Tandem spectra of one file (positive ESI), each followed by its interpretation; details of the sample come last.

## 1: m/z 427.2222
255.103:999[C16H15O3+ (C8H16N2O2 lost)] 340.155:412[C20H22NO4+ (C4H9NO lost)] 227.104:260[C10H15N2O4+] 256.103:253 114.089:105 297.118:102 270.134:90 257.104:80 341.160:73 200.123:62
Level 3: C24H30N2O5 | [M+H]+ | c12oc(=O)c(CCC(=O)NCCN3CCOCC3)c(C)c1cc1c(C)c(C)oc1c2C or isomer. RT = 3.9 min

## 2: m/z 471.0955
146.059:999[C9H8NO+] 174.077:497[C7H12NO4+] 186.053:368 158.061:270[C10H8NO+] 187.086:262[C11H11N2O+] 147.065:190 201.067:187 160.073:175 134.058:159 172.074:157[C11H10NO+]
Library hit: Cc1cc(=O)oc2cc(OCC(=O)NC(Cc3c[nH]c4ccc(O)cc34)C(=O)O)c(Cl)cc12; C23H19ClN2O7; [M+H]+. RT = 4.2 min

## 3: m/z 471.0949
146.060:999[C9H8NO+] 174.077:510[C7H12NO4+] 186.054:324 160.076:272[C10H10NO+] 158.061:261[C10H8NO+] 425.090:204[C22H18ClN2O5+ (CH2O2 lost)] 187.087:188 199.089:180 201.061:172 159.069:168[C7H12ClN2+]
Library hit: Cc1cc(=O)oc2cc(OCC(=O)NC(Cc3c[nH]c4ccc(O)cc34)C(=O)O)c(Cl)cc12; C23H19ClN2O7; [M+H]+. RT = 4.2 min

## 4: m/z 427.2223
255.101:999 340.154:394[C20H22NO4+ (C4H9NO lost)] 256.106:211 227.109:136[C15H15O2+] 341.156:118 114.093:102[C6H12NO+] 297.111:97[C18H17O4+ (C6H14N2O lost)] 363.307:85 98.063:81 196.075:77
C24H30N2O5, [M+H]+: Cc1oc2c(C)c3oc(=O)c(CCC(=O)NCCN4CCOCC4)c(C)c3cc2c1C or an isomer (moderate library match). RT = 4.2 min

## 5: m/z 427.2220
255.102:999[C16H15O3+ (C8H16N2O2 lost)] 227.107:202[C15H15O2+] 340.154:166[C20H22NO4+ (C4H9NO lost)] 256.106:158 269.114:92[C12H17N2O5+ (C12H14 lost)] 297.111:62[C18H17O4+ (C6H14N2O lost)] 296.138:61 341.160:59 114.092:53[C6H12NO+] 270.118:31
C24H30N2O5, [M+H]+: Cc1oc2c(C)c3oc(=O)c(CCC(=O)NCCN4CCOCC4)c(C)c3cc2c1C or an isomer (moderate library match). RT = 4.2 min

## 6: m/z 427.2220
255.103:999[C16H15O3+ (C8H16N2O2 lost)] 256.105:196 340.156:168[C20H22NO4+ (C4H9NO lost)] 227.108:116[C15H15O2+] 341.155:50 297.114:49[C18H17O4+ (C6H14N2O lost)] 269.115:42[C12H17N2O5+ (C12H14 lost)] 228.110:41
[M+H]+ of C24H30N2O5; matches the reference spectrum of Cc1oc2c(C)c3oc(=O)c(CCC(=O)NCCN4CCOCC4)c(C)c3cc2c1C. Belongs to Phenylpropanoids and polyketides / Coumarins and derivatives. RT = 4.3 min

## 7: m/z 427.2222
255.102:999[C16H15O3+ (C8H16N2O2 lost)] 340.157:342[C20H22NO4+ (C4H9NO lost)] 256.105:198 227.108:158[C15H15O2+] 341.159:97 297.113:87[C18H17O4+ (C6H14N2O lost)] 269.118:76[C17H17O3+ (C7H14N2O2 lost)] 427.223:43[C24H31N2O5+ (precursor)] 257.111:32[C11H17N2O5+ (C13H14 lost)] 298.117:30
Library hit: Cc1oc2c(C)c3oc(=O)c(CCC(=O)NCCN4CCOCC4)c(C)c3cc2c1C; C24H30N2O5; [M+H]+. No standard was run, so an isomer is possible. Belongs to Phenylpropanoids and polyketides > Coumarins and derivatives. RT = 4.3 min

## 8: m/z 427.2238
255.103:999[C16H15O3+ (C8H16N2O2 lost)] 340.155:250[C20H22NO4+ (C4H9NO lost)] 256.106:235 227.107:150[C15H15O2+] 297.112:81[C18H17O4+ (C6H14N2O lost)] 269.117:55[C17H17O3+ (C7H14N2O2 lost)] 341.158:47 114.091:31[C6H12NO+]
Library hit: Cc1oc2c(C)c3oc(=O)c(CCC(=O)NCCN4CCOCC4)c(C)c3cc2c1C; C24H30N2O5; [M+H]+. RT = 4.3 min

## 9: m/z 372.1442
229.085:999[C14H13O3+ (C6H9NO3 lost)] 201.092:802[C13H13O2+ (C7H9NO4 lost)] 217.084:784[C13H13O3+ (C7H9NO3 lost)] 298.144:538[C18H20NO3+ (C2H2O3 lost)] 171.082:485[C12H11O+] 112.074:302[C6H10NO+] 216.077:214 145.061:175 218.088:174 188.081:154
Composition C20H22NO6+; not identified further. RT = 4.3 min

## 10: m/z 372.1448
201.091:999[C13H13O2+ (C7H9NO4 lost)] 229.085:983[C14H13O3+ (C6H9NO3 lost)] 217.087:559[C13H13O3+ (C7H9NO3 lost)] 298.142:244 171.081:223[C12H11O+] 216.078:205 128.065:169 145.064:125[C10H9O+] 202.096:123 218.089:105
Composition C20H22NO6+; not identified further. Likely class: Carboxylic acids and derivatives. RT = 4.4 min

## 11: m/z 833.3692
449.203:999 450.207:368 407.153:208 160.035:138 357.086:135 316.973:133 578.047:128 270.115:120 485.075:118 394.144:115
Not annotated. RT = 4.4 min

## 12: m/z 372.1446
201.091:999[C13H13O2+ (C7H9NO4 lost)] 229.086:478[C14H13O3+ (C6H9NO3 lost)] 217.086:444[C13H13O3+ (C7H9NO3 lost)] 171.081:396[C12H11O+] 202.094:169 230.089:160 100.076:148[C5H10NO+] 128.066:148 216.077:130 298.144:124[C18H20NO3+ (C2H2O3 lost)]
Composition C20H22NO6+; not identified further. Likely class: Carboxylic acids and derivatives. RT = 4.5 min

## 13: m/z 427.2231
255.103:999[C16H15O3+ (C8H16N2O2 lost)] 256.106:351 340.157:269[C20H22NO4+ (C4H9NO lost)] 427.229:135 297.115:107[C18H17O4+ (C6H14N2O lost)] 114.092:89[C6H12NO+] 323.841:82 133.028:81 199.111:81[C14H15O+] 307.076:81
C24H30N2O5, [M+H]+: Cc1oc2c(C)c3oc(=O)c(CCC(=O)NCCN4CCOCC4)c(C)c3cc2c1C or an isomer (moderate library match). RT = 4.6 min

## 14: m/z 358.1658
302.103:999[C16H16NO5+ (C4H8 lost)] 205.049:980[C11H9O4+ (C9H15NO lost)] 245.044:446[C13H9O5+ (C7H15N lost)] 358.166:332[C20H24NO5+ (precursor)] 217.049:254[C12H9O4+ (C8H15NO lost)] 177.054:192[C10H9O3+ (C10H15NO2 lost)] 176.047:172 149.059:146[C9H9O2+] 189.054:139[C11H9O3+ (C9H15NO2 lost)] 98.060:138[C5H8NO+]
C20H23NO5, [M+H]+, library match (level 2). SMILES Cc1cc(=O)oc2c3c(cc(OCC(=O)NC4CC4)c12)OC(C)(C)CC3. Compound class: Coumarins and derivatives. RT = 4.9 min

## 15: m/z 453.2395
297.151:999[C19H21O3+ (C7H12N2O2 lost)] 298.153:221 203.071:218[C12H11O3+] 215.071:66[C13H11O3+] 217.085:39[C13H13O3+] 201.055:39[C12H9O3+] 279.139:35[C19H19O2+ (C7H14N2O3 lost)] 299.154:32
Level 2: C26H32N2O5 | [M+H]+ | Cc1c(CC(=O)N2CCC(C(N)=O)CC2)c(=O)oc2cc3c(cc12)CCC1(CCCCC1)O3. Compound class: Phenylpropanoids and polyketides / Coumarins and derivatives. RT = 5.2 min

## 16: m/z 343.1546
297.148:999[C19H21O3+ (CH2O2 lost)] 203.071:454[C12H11O3+ (C8H12O2 lost)] 298.152:439 215.069:249[C13H11O3+ (C7H12O2 lost)] 279.137:214[C19H19O2+ (CH2O2 + H2O lost)] 201.053:200[C12H9O3+ (C8H14O2 lost)] 204.075:199 175.075:176[C11H11O2+ (C9H12O3 lost)] 174.070:164 187.078:153[C12H11O2+ (C8H12O3 lost)]
Likely formula C20H22O5 ([M+H]+, ion C20H23O5+). RT = 5.6 min.
Candidates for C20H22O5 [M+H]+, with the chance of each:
  Cc1c(CC(=O)O)c(=O)oc2cc3c(cc12)CCC1(CCCCC1)O3 0.38
  other 0.62

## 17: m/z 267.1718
98.984:999[H4O4P+ (C12H24 lost)] 140.917:180 187.068:173 119.087:166[C9H11+ (C3H17O4P lost)] 105.073:118 238.889:69
Composition C12H28O4P+; not identified further. Likely class: Organic phosphoric acids and derivatives. RT = 5.9 min.
Candidates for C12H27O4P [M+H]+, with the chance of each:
  Tributyl phosphate, CCCCOP(=O)(OCCCC)OCCCC 0.20
  Triisobutyl phosphate, CC(C)COP(=O)(OCC(C)C)OCC(C)C 0.05
  other 0.75

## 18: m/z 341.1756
267.102:999[C17H15O3+ (C4H10O lost)] 189.054:145[C11H9O3+ (C10H16O lost)] 268.105:138 179.084:136[C14H11+ (C7H14O4 lost)] 166.078:111 237.092:88[C16H13O2+ (C5H12O2 lost)] 209.096:83[C15H13O+ (C6H12O3 lost)] 181.103:66[C14H13+ (C7H12O4 lost)] 191.085:55[C15H11+ (C6H14O4 lost)] 165.072:54[C13H9+ (C8H16O4 lost)]
Likely formula C21H24O4 ([M+H]+, ion C21H25O4+). RT = 6.5 min.
Candidates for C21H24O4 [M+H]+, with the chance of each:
  COc1cc(CCc2ccccc2)c(C(=O)O)c(O)c1CC=C(C)C 0.16
  other 0.84

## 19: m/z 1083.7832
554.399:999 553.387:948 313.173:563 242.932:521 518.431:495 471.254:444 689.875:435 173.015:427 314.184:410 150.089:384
Unassigned. RT = 7.3 min

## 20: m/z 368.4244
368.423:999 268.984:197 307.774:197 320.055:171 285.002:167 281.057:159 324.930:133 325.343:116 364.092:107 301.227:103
No annotation. RT = 7.4 min

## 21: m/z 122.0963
106.065:999[C7H8N+ (CH4 lost)] 107.074:606 100.894:311
Likely formula C8H11N ([M+H]+, ion C8H12N+). RT = 8.0 min.
Candidates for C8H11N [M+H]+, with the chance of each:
  N,N-Dimethylaniline, CN(C)c1ccccc1 0.49
  2,4,6-Trimethylpyridine, Cc1cc(C)nc(C)c1 0.11
  other 0.40

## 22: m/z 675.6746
338.342:999[C22H44NO+] 321.316:356[C22H41O+] 303.304:296 339.346:254 149.132:167[C11H17+] 163.148:139[C12H19+] 111.080:134[C7H11O+] 226.217:124[C14H28NO+] 123.117:122[C9H15+] 135.116:121[C10H15+]
Composition C44H87N2O2+; not identified further. Likely class: Fatty Acyls. RT = 8.3 min

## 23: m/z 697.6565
360.323:999 361.328:250 311.296:153[C20H39O2+] 655.312:65 577.367:54 341.017:45 439.175:37 362.328:35 153.838:35 155.062:35
Composition C44H86N2NaO2+; not identified further. Another ion of the same compound would help confirm this. RT = 8.3 min

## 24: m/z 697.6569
360.322:999[C22H43NNaO+] 361.325:328 311.296:243[C20H39O2+] 312.298:134 283.033:87 362.327:85 655.285:81 421.753:79 434.262:79 664.456:73
Composition C44H86N2NaO2+; not identified further. Another ion of the same compound would help confirm this. RT = 8.4 min

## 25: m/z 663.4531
439.206:999[C26H32O4P+] 495.270:942[C30H40O4P+ (C12H24 lost)] 496.270:731 551.328:705[C34H48O4P+ (C8H16 lost)] 327.080:629 383.143:626[C22H24O4P+] 552.332:396 440.210:344 384.141:233 607.386:226
Level 3: C42H63O4P | [M+H]+ | Tris(2,4-di-tert-butylphenyl)phosphate or isomer | CC(C)(C)c1ccc(OP(=O)(Oc2ccc(C(C)(C)C)cc2C(C)(C)C)Oc2ccc(C(C)(C)C)cc2C(C)(C)C)c(C(C)(C)C)c1. RT = 8.7 min

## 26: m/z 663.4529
495.270:999[C30H40O4P+ (C12H24 lost)] 439.209:724[C26H32O4P+] 383.144:517[C22H24O4P+] 551.333:466[C34H48O4P+ (C8H16 lost)] 496.274:308 327.081:243 552.334:212 661.462:205 607.393:142[C38H56O4P+ (C4H8 lost)] 440.211:139
Tentative: Tris(2,4-di-tert-butylphenyl)phosphate (C42H63O4P, [M+H]+), CC(C)(C)c1ccc(OP(=O)(Oc2ccc(C(C)(C)C)cc2C(C)(C)C)Oc2ccc(C(C)(C)C)cc2C(C)(C)C)c(C(C)(C)C)c1, or a close isomer. Belongs to Organic acids and derivatives > Organic phosphoric acids and derivatives. RT = 8.7 min

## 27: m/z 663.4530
495.266:999[C30H40O4P+ (C12H24 lost)] 439.204:819[C26H32O4P+] 383.144:681[C22H24O4P+] 496.270:333 327.079:332 551.330:272[C34H48O4P+ (C8H16 lost)] 384.143:193 440.207:183 607.389:153[C38H56O4P+ (C4H8 lost)] 552.335:134
[M+H]+ of C42H63O4P. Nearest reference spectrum Tris(2,4-di-tert-butylphenyl)phosphate, CC(C)(C)c1cc(C(C)(C)C)ccc1OP(=O)(Oc1ccc(C(C)(C)C)cc1C(C)(C)C)Oc1ccc(C(C)(C)C)cc1C(C)(C)C; the fit is partial, so an isomer is as likely. Belongs to Organic phosphoric acids and derivatives. RT = 8.7 min

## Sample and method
Instrument: maXis
Preparation in this study: Compounds diluted from 10 mM DMSO stock to 10 µM in methanol; Kinetex C18 column, 7 min water-acetonitrile gradient with 0.1% formic acid; maXis qTOF, positive ESI, data-dependent MS/MS.
This injection: run type: standard; material: natural product library compound MLS001159063; method: Bruker maXis qTOF, positive ESI, C18 reversed phase LC-MS/MS
Study: NIH Natural Products Library
